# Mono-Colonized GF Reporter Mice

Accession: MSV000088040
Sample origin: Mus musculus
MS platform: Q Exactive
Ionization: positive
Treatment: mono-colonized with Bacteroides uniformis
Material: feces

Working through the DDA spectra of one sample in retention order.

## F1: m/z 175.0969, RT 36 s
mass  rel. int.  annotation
55.0547  279
69.0702  269
70.0655  274
71.0495  3162  C4H7O+ loss of C4H8O3
83.0857  630  C6H11+ loss of C2H4O4
93.0700  925  C7H9+ loss of CH6O4
95.0856  1054  C7H11+ loss of CH4O4
97.0649  10000  C6H9O+ loss of C2H6O3
98.0682  685
99.0441  6436  C5H7O2+ loss of C3H8O2
103.0391  598  C4H7O3+ loss of C4H8O
111.0806  3760  C7H11O+ loss of CH2O2 + H2O
112.0839  320
139.0757  778  C8H11O2+ loss of 2 H2O
Result: Composition C8H15O4+; not identified further. Confidence 0.99.

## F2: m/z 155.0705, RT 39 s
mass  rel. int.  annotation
72.9374  1257
81.0701  929  C6H9+ loss of C2H2O3
95.0493  1348  C6H7O+ loss of C2H4O2
95.0856  724
97.0285  1876  C5H5O2+ loss of C3H6O
97.0649  1453  C6H9O+ loss of C2H2O2
109.0650  10000  C7H9O+ loss of CH2O2
110.0683  734
110.0716  730
111.0807  1091  C7H11O+ loss of CO2
113.9640  2896
114.0552  909
137.0602  699  C8H9O2+ loss of H2O
155.0705  1323  precursor
Result: Tentative composition C8H11O3+. Confidence 0.62.

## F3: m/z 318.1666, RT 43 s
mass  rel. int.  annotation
84.0809  201
86.0966  6421  C5H12N+
87.0999  409
88.0395  256
90.0550  203
155.1181  630  C8H15N2O+ loss of C5H9NO5
183.1132  595  C9H15N2O2+ loss of C4H9NO4
184.0971  431  C9H14NO3+ loss of C4H10N2O3
201.1240  10000  C9H17N2O3+ loss of C4H7NO3
202.1274  934
211.0870  1342
229.1185  1467  C10H17N2O4+ loss of C3H7NO2
301.1186  1752
302.1215  238
Result: C13H24N3O6+; most likely C13H23N3O6 as [M+H]+. No structure assigned. Confidence 1.00.
Possible structures for C13H23N3O6 [M+H]+ (probability): 16% Asp-Ile-Ala, CCC(C)C(NC(=O)C(N)CC(=O)O)C(=O)NC(C)C(=O)O; 9% Leu-Asp-Ala, CC(C)CC(N)C(=O)NC(CC(=O)O)C(=O)NC(C)C(=O)O; 7% Asp-Leu-Ala, CC(C)CC(NC(=O)C(N)CC(=O)O)C(=O)NC(C)C(=O)O; 4% Ile-Asp-Ala, CCC(C)C(N)C(=O)NC(CC(=O)O)C(=O)NC(C)C(=O)O; 64% something else

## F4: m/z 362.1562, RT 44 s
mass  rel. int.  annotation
70.0291  1229  C3H4NO+
84.0809  667  C5H10N+
86.0966  10000  C5H12N+
88.0394  3555  C3H6NO2+
130.0503  1604  C5H8NO3+
132.1023  3384  C6H14NO2+
157.0610  909  C6H9N2O3+
158.0450  3369  C6H8NO4+
185.0560  3276  C7H9N2O4+ loss of C7H15NO4
201.1238  1575  C9H17N2O3+ loss of C5H7NO5
203.0669  1382  C7H11N2O5+ loss of C7H13NO3
215.1393  554  C10H19N2O3+ loss of C4H5NO5
231.0614  3513  C8H11N2O6+ loss of C6H13NO2
298.1404  671  C13H20N3O5+ loss of CH2O2 + H2O
Result: C14H24N3O8+; most likely C14H23N3O8 as [M+H]+. No structure assigned. Confidence 0.97.
Possible structures for C14H23N3O8 [M+H]+ (probability): 12% Asp-Asp-Ile, CCC(C)C(NC(=O)C(CC(=O)O)NC(=O)C(N)CC(=O)O)C(=O)O; 11% Asp-Asp-Leu, CC(C)CC(NC(=O)C(CC(=O)O)NC(=O)C(N)CC(=O)O)C(=O)O; 77% something else

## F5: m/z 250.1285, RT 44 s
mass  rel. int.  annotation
86.0966  2196
97.0650  1210  C6H9O+ loss of C4H11NO5
109.0649  2198  C7H9O+ loss of C3H11NO5
113.0599  1748  C6H9O2+ loss of C4H11NO4
123.0807  2419
127.0757  2830  C7H11O2+ loss of C3H9NO4
129.0549  10000  C6H9O3+ loss of C4H11NO3
131.0706  1490  C6H11O3+ loss of C4H9NO3
151.0755  1713  C9H11O2+ loss of CH9NO4
169.0861  7769  C9H13O3+ loss of CH7NO3
179.0707  1243  C10H11O3+ loss of H9NO3
187.0968  3022  C9H15O4+ loss of CH5NO2
197.0814  2111  C10H13O4+ loss of 2 H2O + NH3
215.0918  1664  C10H15O5+ loss of H2O + NH3
Result: Composition C10H20NO6+; not identified further. Confidence 1.00.

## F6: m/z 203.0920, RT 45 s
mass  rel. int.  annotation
83.0493  3657  C5H7O+ loss of C4H8O4
85.0649  1223  C5H9O+ loss of C4H6O4
97.0649  9893  C6H9O+ loss of C3H6O4
99.0441  1218  C5H7O2+ loss of C4H8O3
109.0650  4233  C7H9O+ loss of C2H6O4
113.0599  5200  C6H9O2+ loss of C3H6O3
123.0807  3721
125.0601  2617  C7H9O2+ loss of C2H6O3
127.0393  2983  C6H7O3+ loss of C3H8O2
127.0755  1570  C7H11O2+ loss of C2H4O3
131.0706  2106  C6H11O3+ loss of C3H4O2
139.0757  10000  C8H11O2+ loss of CH2O2 + H2O
167.0704  1586  C9H11O3+ loss of 2 H2O
169.0860  5303
Result: Tentative composition C9H15O5+. Confidence 0.82.

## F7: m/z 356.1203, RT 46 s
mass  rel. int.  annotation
70.0655  613  C4H8N+
84.0446  1010  C4H6NO+
84.0810  533  C5H10N+
86.0966  307
102.0552  332
116.0708  3257  C5H10NO2+
147.0444  235
148.0607  567  C5H10NO4+
178.0727  5767  C7H8N5O+ loss of C6H10O6
179.0762  291
183.1134  387
224.0780  10000  C8H10N5O3+ loss of C5H8O4
225.0825  743
241.0822  249
Result: C13H18N5O7+; most likely C13H17N5O7 as [M+H]+. No structure assigned. Likely class: Purine nucleosides. Confidence 0.97.
Possible structures for C13H17N5O7 [M+H]+ (probability): 39% CC(Nc1nc(O)c2ncn(C3OC(CO)C(O)C3O)c2n1)C(=O)O; 4% CC(C(=O)O)C12N=CN(C3OC(CO)C(O)C3O)C1=NC(=N)NC2=O; 57% something else

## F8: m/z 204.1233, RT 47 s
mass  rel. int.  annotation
81.0700  1570  C6H9+ loss of C3H9NO4
83.0493  3408  C5H7O+ loss of C4H11NO3
85.0650  1597  C5H9O+ loss of C4H9NO3
97.0649  4021  C6H9O+ loss of C3H9NO3
109.0650  5010  C7H9O+ loss of C2H9NO3
111.0806  2015  C7H11O+ loss of C2H7NO3
113.0598  7197  C6H9O2+ loss of C3H9NO2
123.0807  4678
127.0757  1890  C7H11O2+ loss of C2H7NO2
129.0549  5669  C6H9O3+ loss of C3H9NO
131.0707  2446  C6H11O3+ loss of C3H7NO
139.0758  1730  C8H11O2+ loss of CH7NO2
151.0756  1370  C9H11O2+ loss of 2 H2O + NH3
169.0861  10000  C9H13O3+ loss of H2O + NH3
Result: Composition C9H18NO4+; not identified further. Confidence 1.00.

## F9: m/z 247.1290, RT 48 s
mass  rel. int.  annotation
70.0291  3123  C3H4NO+ loss of C7H15NO4
74.0239  1664  C2H4NO2+ loss of C8H15NO3
86.0966  10000  C5H12N+ loss of C5H7NO5
87.0999  535
88.0394  989  C3H6NO2+ loss of C7H13NO3
125.0601  482  C7H9O2+ loss of C3H10N2O3
132.1023  4397  C6H14NO2+ loss of C4H5NO3
155.1181  1093  C8H15N2O+ loss of C2H4O4
167.0706  671  C9H11O3+ loss of CH8N2O2
185.0814  741  C9H13O4+ loss of CH6N2O
201.1239  7900  C9H17N2O3+ loss of CH2O2
202.1278  682
212.0922  438  C10H14NO4+ loss of H2O + NH3
247.1290  2272  precursor
Result: C10H19N2O5+; most likely C10H18N2O5 as [M+H]+. No structure assigned. Confidence 0.97.
Possible structures for C10H18N2O5 [M+H]+ (probability): 43% beta-Aspartylleucine, CC(C)CC(NC(=O)CC(N)C(=O)O)C(=O)O; 3% Asp-Ile, CCC(C)C(NC(=O)C(N)CC(=O)O)C(=O)O; 54% something else

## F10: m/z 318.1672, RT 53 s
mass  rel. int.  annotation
70.0291  955  C3H4NO+
86.0965  10000  C5H12N+
97.0649  1082  C6H9O+
111.0442  922  C6H7O2+
132.1022  3350  C6H14NO2+ loss of C7H10N2O4
142.0502  1174  C6H8NO3+ loss of C7H16N2O3
143.1182  935  C7H15N2O+ loss of C6H9NO5
159.0765  7798  C6H11N2O3+ loss of C7H13NO3
181.0863  1057  C10H13O3+ loss of C3H11N3O3
183.1021  997  C10H15O3+ loss of C3H9N3O3
187.0718  2893  C7H11N2O4+ loss of C6H13NO2
199.0970  1447  C10H15O4+ loss of C3H9N3O2
201.1239  5098  C9H17N2O3+ loss of C4H7NO3
229.1187  1217  C10H17N2O4+ loss of C3H7NO2
Result: C13H24N3O6+; most likely C13H23N3O6 as [M+H]+. No structure assigned. Confidence 0.95.

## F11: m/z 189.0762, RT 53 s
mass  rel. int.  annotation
55.0548  3535  C4H7+ loss of C4H6O5
59.0496  1613  C3H7O+ loss of C5H6O4
83.0493  1543  C5H7O+ loss of C3H6O4
83.0857  1185  C6H11+ loss of C2H2O5
97.0649  2001  C6H9O+ loss of C2H4O4
101.0598  1709  C5H9O2+ loss of C3H4O3
103.0391  2329  C4H7O3+ loss of C4H6O2
111.0443  6777  C6H7O2+ loss of C2H6O3
111.0806  1722  C7H11O+ loss of CH2O4
125.0600  10000  C7H9O2+ loss of CH2O2 + H2O
135.0444  2134  C8H7O2+ loss of 3 H2O
143.0706  1311  C7H11O3+ loss of CH2O2
153.0549  2249  C8H9O3+ loss of 2 H2O
171.0654  1292  C8H11O4+ loss of H2O
Result: C8H13O5+; most likely C8H12O5 as [M+H]+. No structure assigned. Confidence 0.77.

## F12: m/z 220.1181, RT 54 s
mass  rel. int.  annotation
95.0856  2673  C7H11+ loss of C2H7NO5
97.0649  10000  C6H9O+ loss of C3H9NO4
98.0683  1149
101.0599  1210  C5H9O2+ loss of C4H9NO3
109.1014  1449  C8H13+ loss of CH5NO5
115.0756  2981  C6H11O2+ loss of C3H7NO3
123.0808  1240
134.0605  2544
139.0759  1771  C8H11O2+ loss of CH7NO3
155.1070  1173
157.0862  2578  C8H13O3+ loss of CH5NO2
167.0706  3035  C9H11O3+ loss of 2 H2O + NH3
185.0813  6982  C9H13O4+ loss of H2O + NH3
204.0770  1318
Result: Composition C9H18NO5+; not identified further. Confidence 1.00.

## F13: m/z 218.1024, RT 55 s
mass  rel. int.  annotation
75.0443  2101  C3H7O2+ loss of C6H9NO3
95.0856  3765  C7H11+ loss of C2H5NO5
97.0650  10000  C6H9O+ loss of C3H7NO4
109.1015  3120  C8H13+ loss of CH3NO5
113.0600  3440  C6H9O2+ loss of C3H7NO3
115.0757  1941  C6H11O2+ loss of C3H5NO3
127.0757  5317  C7H11O2+ loss of C2H5NO3
137.0965  1870
139.0759  1675  C8H11O2+ loss of CH5NO3
141.0551  1938  C7H9O3+ loss of C2H7NO2
147.0808  1663
155.1069  2791
165.0914  2231
185.0814  2379
Result: Composition C9H16NO5+; not identified further. Confidence 0.93.

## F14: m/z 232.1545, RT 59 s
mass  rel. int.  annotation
97.0649  5122  C6H9O+ loss of C5H13NO3
109.0650  4253  C7H9O+ loss of C4H13NO3
111.0443  1969  C6H7O2+ loss of C5H15NO2
111.0807  1720  C7H11O+ loss of C4H11NO3
113.0600  1649  C6H9O2+ loss of C5H13NO2
115.0756  10000  C6H11O2+ loss of C5H11NO2
123.0807  2274
132.9875  2458
139.0758  2151  C8H11O2+ loss of C3H11NO2
153.0914  1857  C9H13O2+ loss of C2H9NO2
169.0863  2472  C9H13O3+ loss of C2H9NO
181.0863  1698
189.0504  1803
199.0971  1851
Result: C11H22NO4+; most likely C11H18O4 as [M+NH4]+. No structure assigned. Confidence 0.92.

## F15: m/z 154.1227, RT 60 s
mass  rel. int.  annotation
67.0546  946  C5H7+ loss of C4H9NO
72.9374  1473
81.0700  765  C6H9+ loss of C3H7NO
90.9478  755
95.0492  1321  C6H7O+ loss of C3H9N
95.0856  1868  C7H11+ loss of C2H5NO
97.0649  1497  C6H9O+ loss of C3H7N
109.0650  2737  C7H9O+ loss of C2H7N
109.1014  862  C8H13+ loss of CH3NO
113.9639  3899
114.0916  5513  C6H12NO+ loss of C3H4
131.9747  1489
137.0600  833
154.1229  10000  precursor
Result: Composition C9H16NO+; not identified further. Confidence 0.97.
Possible structures for C9H17NO2 [M+H-H2O]+ (probability): 20% gabapentin, NCC1(CC(=O)O)CCCCC1; 80% something else

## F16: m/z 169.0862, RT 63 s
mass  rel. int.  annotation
79.0544  629  C6H7+ loss of C3H6O3
81.0701  3762  C6H9+ loss of C3H4O3
95.0856  969  C7H11+ loss of C2H2O3
109.0650  10000  C7H9O+ loss of C2H4O2
110.0684  913
111.0443  2438  C6H7O2+ loss of C3H6O
111.0806  950  C7H11O+ loss of C2H2O2
123.0807  4548
126.0553  1028
127.0757  823  C7H11O2+ loss of C2H2O
128.0709  1055
140.0710  1073
151.0757  747  C9H11O2+ loss of H2O
169.0862  1116  precursor
Result: Composition C9H13O3+; not identified further. May be an in-source fragment. Confidence 1.00.

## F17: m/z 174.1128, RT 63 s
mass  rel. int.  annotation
69.0703  919  C5H9+ loss of C3H7NO3
87.0442  804  C4H7O2+ loss of C4H9NO
97.0649  10000  C6H9O+ loss of C2H7NO2
98.0684  525
99.0442  501  C5H7O2+ loss of C3H9NO
100.1121  604  C6H14N+ loss of C2H2O3
106.9920  575
111.0807  4473  C7H11O+ loss of CH5NO2
114.0916  2155  C6H12NO+ loss of C2H4O2
115.0756  1683  C6H11O2+ loss of C2H5NO
125.0028  1083
139.0756  556  C8H11O2+ loss of H2O + NH3
151.9375  657
158.0030  506
Result: Composition C8H16NO3+; not identified further. Confidence 0.99.

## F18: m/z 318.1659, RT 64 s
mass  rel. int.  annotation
70.0290  642  C3H4NO+
84.0809  944  C5H10N+
86.0966  3730  C5H12N+
113.0713  637  C5H9N2O+
114.0915  1081  C6H12NO+
115.0949  633
132.1023  2625  C6H14NO2+ loss of C7H10N2O4
141.0549  702  C7H9O3+ loss of C6H15N3O3
141.0663  692  C6H9N2O2+ loss of C7H15NO4
142.0502  970  C6H8NO3+ loss of C7H16N2O3
159.0766  10000  C6H11N2O3+ loss of C7H13NO3
185.0814  719  C9H13O4+ loss of C4H11N3O2
187.0719  3008  C7H11N2O4+ loss of C6H13NO2
254.1495  537  C12H20N3O3+ loss of CH2O2 + H2O
Result: C13H24N3O6+; most likely C13H23N3O6 as [M+H]+. No structure assigned. Likely class: Polypeptides. Confidence 0.94.
Possible structures for C13H23N3O6 [M+H]+ (probability): 17% Asp-Ala-Leu, CC(C)CC(NC(=O)C(C)NC(=O)C(N)CC(=O)O)C(=O)O; 11% Asp-Ala-Ile, CCC(C)C(NC(=O)C(C)NC(=O)C(N)CC(=O)O)C(=O)O; 72% something else

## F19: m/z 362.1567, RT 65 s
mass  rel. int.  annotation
70.0291  6152  C3H4NO+
86.0966  10000  C5H12N+
88.0395  2761  C3H6NO2+
114.0917  1505  C6H12NO+
132.1024  4685  C6H14NO2+
158.0451  1236  C6H8NO4+
185.0561  4111  C7H9N2O4+ loss of C7H15NO4
201.1239  5762  C9H17N2O3+ loss of C5H7NO5
231.0612  3796  C8H11N2O6+ loss of C6H13NO2
247.1292  3794  C10H19N2O5+ loss of C4H5NO3
298.1403  2374  C13H20N3O5+ loss of CH2O2 + H2O
316.1507  1838  C13H22N3O6+ loss of CH2O2
344.1462  1659  C14H22N3O7+ loss of H2O
362.1562  1978  precursor
Result: C14H24N3O8+; most likely C14H23N3O8 as [M+H]+. No structure assigned. Confidence 0.96.
Possible structures for C14H23N3O8 [M+H]+ (probability): 12% Asp-Asp-Ile, CCC(C)C(NC(=O)C(CC(=O)O)NC(=O)C(N)CC(=O)O)C(=O)O; 11% Asp-Asp-Leu, CC(C)CC(NC(=O)C(CC(=O)O)NC(=O)C(N)CC(=O)O)C(=O)O; 77% something else

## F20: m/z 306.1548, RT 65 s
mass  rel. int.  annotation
86.0965  1388
97.0649  1949  C6H9O+
100.0758  3452
101.0599  1310  C5H9O2+
109.0650  1208  C7H9O+ loss of C6H15NO6
115.0755  1851  C6H11O2+ loss of C7H13NO5
123.0807  1053
139.0756  1560  C8H11O2+ loss of C5H13NO5
146.0815  2311
167.0705  1312  C9H11O3+ loss of C4H13NO4
185.0812  10000  C9H13O4+ loss of C4H11NO3
225.1122  1006  C12H17O4+ loss of CH7NO3
243.1234  1635  C12H19O5+ loss of CH5NO2
259.1656  956
Result: Composition C13H24NO7+; not identified further. Confidence 0.99.

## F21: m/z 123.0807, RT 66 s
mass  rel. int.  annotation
67.0546  1633  C5H7+ loss of C3H4O
68.0498  384
79.0181  1505  C5H3O+ loss of C3H8
79.0544  556  C6H7+ loss of C2H4O
81.0700  430  C6H9+ loss of C2H2O
88.0232  897
95.0493  519  C6H7O+ loss of C2H4
95.0857  2915  C7H11+ loss of CO
96.0445  905
96.0808  508
97.0649  575  C6H9O+ loss of C2H2
100.0247  560
112.0395  423
123.0807  10000
Result: Composition C8H11O+; not identified further. Confidence 1.00.

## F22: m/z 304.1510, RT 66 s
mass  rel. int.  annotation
86.0966  10000  C5H12N+
88.0394  757  C3H6NO2+
100.0758  2369  C5H10NO+
101.0711  1130  C4H9N2O+
111.0442  741  C6H7O2+ loss of C6H15N3O4
127.0505  7109  C5H7N2O2+ loss of C7H15NO4
132.1023  6377  C6H14NO2+ loss of C6H8N2O4
145.0611  2908  C5H9N2O3+ loss of C7H13NO3
146.0815  2148  C6H12NO3+ loss of C6H10N2O3
173.0559  2522  C6H9N2O4+ loss of C6H13NO2
185.0814  2976  C9H13O4+ loss of C3H9N3O2
240.1346  759  C11H18N3O3+ loss of CH2O2 + H2O
247.1288  862  C10H19N2O5+ loss of C2H3NO
259.1656  872
Result: C12H22N3O6+; most likely C12H21N3O6 as [M+H]+. No structure assigned. Confidence 0.98.
Possible structures for C12H21N3O6 [M+H]+ (probability): 8% Gly-Asp-Ile, CCC(C)C(NC(=O)C(CC(=O)O)NC(=O)CN)C(=O)O; 6% Gly-Asp-Leu, CC(C)CC(NC(=O)C(CC(=O)O)NC(=O)CN)C(=O)O; 86% something else

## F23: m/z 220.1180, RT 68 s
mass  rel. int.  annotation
83.0494  586  C5H7O+ loss of C4H11NO4
97.0649  723  C6H9O+ loss of C3H9NO4
101.0599  1448  C5H9O2+ loss of C4H9NO3
107.0493  771  C7H7O+ loss of C2H11NO4
114.0916  899
125.0601  2690  C7H9O2+ loss of C2H9NO3
135.0444  3818  C8H7O2+ loss of CH11NO3
139.0758  787  C8H11O2+ loss of CH7NO3
143.0706  483  C7H11O3+ loss of C2H7NO2
153.0549  4734  C8H9O3+ loss of CH9NO2
167.0706  1608  C9H11O3+ loss of 2 H2O + NH3
185.0813  10000  C9H13O4+ loss of H2O + NH3
186.0847  1060
203.0920  2551  C9H15O5+ loss of NH3
Result: C9H18NO5+; most likely C9H14O5 as [M+NH4]+. No structure assigned. Confidence 0.99.

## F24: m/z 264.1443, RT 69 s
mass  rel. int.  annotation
97.0650  1376  C6H9O+ loss of C5H13NO5
101.0600  1500  C5H9O2+ loss of C6H13NO4
103.0391  3811  C4H7O3+ loss of C7H15NO3
109.0651  2290  C7H9O+ loss of C4H13NO5
111.0443  1149  C6H7O2+ loss of C5H15NO4
123.0807  2903
127.0757  3057  C7H11O2+ loss of C4H11NO4
145.0862  4282  C7H13O3+ loss of C4H9NO3
165.0915  1007  C10H13O2+ loss of CH9NO4
169.0862  10000  C9H13O3+ loss of C2H9NO3
170.0896  1226
183.1022  2979  C10H15O3+ loss of CH7NO3
211.0968  1187  C11H15O4+ loss of 2 H2O + NH3
229.1074  1148  C11H17O5+ loss of H2O + NH3
Result: Composition C11H22NO6+; not identified further. Confidence 0.99.

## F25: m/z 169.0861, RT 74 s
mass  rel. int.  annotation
79.0544  583  C6H7+ loss of C3H6O3
81.0700  3945  C6H9+ loss of C3H4O3
82.0734  311
109.0650  10000  C7H9O+ loss of C2H4O2
110.0683  814
111.0442  1260  C6H7O2+ loss of C3H6O
123.0806  3796
124.0840  336
127.0756  346  C7H11O2+ loss of C2H2O
141.0914  335
169.0861  645  precursor
Result: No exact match. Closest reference: Vanylglycol, COc1cc(C(O)CO)ccc1O ([M+H-H2O]+ 167.0703), shifted by +2.0157 (+H2). 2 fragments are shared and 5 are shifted. Ion formula C9H13O3+. Treat the relationship as a lead only.

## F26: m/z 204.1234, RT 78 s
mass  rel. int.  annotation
81.0701  1230  C6H9+ loss of C3H9NO4
97.0649  270
99.0805  296
109.0650  10000  C7H9O+ loss of C2H9NO3
110.0683  831
111.0442  920  C6H7O2+ loss of C3H11NO2
115.0756  268
123.0807  2627
127.0393  277
127.0757  547  C7H11O2+ loss of C2H7NO2
129.0550  309
141.0914  1127  C8H13O2+ loss of CH5NO2
169.0861  7168  C9H13O3+ loss of H2O + NH3
170.0894  610
Result: C9H18NO4+; most likely C9H14O4 as [M+NH4]+. No structure assigned. Confidence 0.98.
Possible structures for C9H14O4 [M+NH4]+ (probability): 6% 3-(2,2-dimethyl-5-oxooxolan-3-yl)propanoic acid, CC1(C)OC(=O)CC1CCC(=O)O; 4% 3-hydroxy-5,5-dimethyl-3-(2-oxopropyl)oxolan-2-one, CC(=O)CC1(O)CC(C)(C)OC1=O; 90% something else

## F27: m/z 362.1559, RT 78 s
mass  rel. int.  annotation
70.0291  4202  C3H4NO+
74.0239  1180  C2H4NO2+
86.0966  10000  C5H12N+
88.0394  2634  C3H6NO2+
132.1023  3906  C6H14NO2+
157.0610  1307  C6H9N2O3+
158.0449  2164  C6H8NO4+
185.0560  4165  C7H9N2O4+ loss of C7H15NO4
201.1239  5591  C9H17N2O3+ loss of C5H7NO5
203.0670  1183  C7H11N2O5+ loss of C7H13NO3
231.0614  4094  C8H11N2O6+ loss of C6H13NO2
247.1290  3628  C10H19N2O5+ loss of C4H5NO3
298.1394  2189  C13H20N3O5+ loss of CH2O2 + H2O
362.1562  1479  precursor
Result: C14H24N3O8+; most likely C14H23N3O8 as [M+H]+. No structure assigned. Confidence 0.96.
Possible structures for C14H23N3O8 [M+H]+ (probability): 12% Asp-Asp-Ile, CCC(C)C(NC(=O)C(CC(=O)O)NC(=O)C(N)CC(=O)O)C(=O)O; 11% Asp-Asp-Leu, CC(C)CC(NC(=O)C(CC(=O)O)NC(=O)C(N)CC(=O)O)C(=O)O; 77% something else

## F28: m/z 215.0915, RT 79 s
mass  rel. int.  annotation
97.0649  10000  C6H9O+ loss of C4H6O4
99.0441  3496  C5H7O2+ loss of C5H8O3
109.0650  6221  C7H9O+ loss of C3H6O4
111.0442  9106  C6H7O2+ loss of C4H8O3
111.0806  9082  C7H11O+ loss of C3H4O4
123.0807  4858
135.0807  3721  C9H11O+ loss of CH4O4
139.0758  8677  C8H11O2+ loss of C2H4O3
151.0757  5234  C9H11O2+ loss of CH2O2 + H2O
169.0861  6294  C9H13O3+ loss of CH2O2
179.0706  6494  C10H11O3+ loss of 2 H2O
181.0865  6650
197.0814  4832  C10H13O4+ loss of H2O
199.0970  5942
Result: Composition C10H15O5+; not identified further. Confidence 0.99.

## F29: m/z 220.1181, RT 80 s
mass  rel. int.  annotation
90.9767  2001
97.0649  10000  C6H9O+ loss of C3H9NO4
99.0442  2294  C5H7O2+ loss of C4H11NO3
101.0599  4685  C5H9O2+ loss of C4H9NO3
103.0391  4578  C4H7O3+ loss of C5H11NO2
114.0916  2302
123.0808  2137
125.0601  3586  C7H9O2+ loss of C2H9NO3
127.0393  1962  C6H7O3+ loss of C3H11NO2
127.0758  2512  C7H11O2+ loss of C2H7NO3
143.0705  2637  C7H11O3+ loss of C2H7NO2
157.0861  1875  C8H13O3+ loss of CH5NO2
185.0813  4453  C9H13O4+ loss of H2O + NH3
203.0920  2842  C9H15O5+ loss of NH3
Result: Composition C9H18NO5+; not identified further. Confidence 1.00.

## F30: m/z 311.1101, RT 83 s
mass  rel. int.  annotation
70.0656  523  C4H8N+
71.0494  460  C4H7O+
84.0810  575  C5H10N+
86.0965  469  C5H12N+
125.0211  1084
125.0601  452  C7H9O2+ loss of C4H6N6O3
149.8739  354
155.0682  1238
209.1157  447  C8H13N6O+ loss of C3H2O4
211.1311  1217  C8H15N6O+ loss of C3O4
223.0942  883  C8H11N6O2+ loss of C3H4O3
248.8996  437
293.1014  481
311.1101  10000  precursor
Result: Level 4: C11H14N6O5 | [M+H]+.

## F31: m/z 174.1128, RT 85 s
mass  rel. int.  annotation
55.0548  991  C4H7+ loss of C4H9NO3
69.0703  1844  C5H9+ loss of C3H7NO3
87.0442  1508  C4H7O2+ loss of C4H9NO
97.0649  10000  C6H9O+ loss of C2H7NO2
98.0683  903
100.1121  1000  C6H14N+ loss of C2H2O3
106.9921  1294
111.0807  2188  C7H11O+ loss of CH5NO2
114.0916  3025  C6H12NO+ loss of C2H4O2
125.0028  2754
125.0599  1813  C7H9O2+ loss of CH7NO
139.0757  1418  C8H11O2+ loss of H2O + NH3
151.9377  937
157.0863  1097  C8H13O3+ loss of NH3
Result: Composition C8H16NO3+; not identified further. Confidence 0.99.

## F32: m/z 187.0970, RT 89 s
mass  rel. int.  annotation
55.9349  1488
81.0701  2974  C6H9+ loss of C3H6O4
83.0493  2107  C5H7O+ loss of C4H8O3
97.0648  1031  C6H9O+ loss of C3H6O3
105.9350  1107
109.0650  10000  C7H9O+ loss of C2H6O3
111.0442  9097  C6H7O2+ loss of C3H8O2
123.0807  2913
127.0756  2759  C7H11O2+ loss of C2H4O2
128.9512  1028
163.9403  2061
169.0860  1034  C9H13O3+ loss of H2O
171.0655  3218  C8H11O4+ loss of CH4
181.9515  974
Result: Composition C9H15O4+; not identified further. Confidence 0.96.

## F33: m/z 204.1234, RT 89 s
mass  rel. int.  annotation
81.0700  1436  C6H9+ loss of C3H9NO4
83.0493  531  C5H7O+ loss of C4H11NO3
97.0649  698  C6H9O+ loss of C3H9NO3
99.0805  1048  C6H11O+ loss of C3H7NO3
109.0650  10000  C7H9O+ loss of C2H9NO3
110.0683  859
111.0443  1636  C6H7O2+ loss of C3H11NO2
123.0807  2507
127.0756  3418  C7H11O2+ loss of C2H7NO2
129.0549  456  C6H9O3+ loss of C3H9NO
141.0914  1248  C8H13O2+ loss of CH5NO2
145.0862  2812  C7H13O3+ loss of C2H5NO
169.0861  7241  C9H13O3+ loss of H2O + NH3
170.0896  812
Result: C9H18NO4+; most likely C9H14O4 as [M+NH4]+. No structure assigned. Confidence 0.95.
Possible structures for C9H14O4 [M+NH4]+ (probability): 6% 3-(2,2-dimethyl-5-oxooxolan-3-yl)propanoic acid, CC1(C)OC(=O)CC1CCC(=O)O; 4% 3-hydroxy-5,5-dimethyl-3-(2-oxopropyl)oxolan-2-one, CC(=O)CC1(O)CC(C)(C)OC1=O; 90% something else
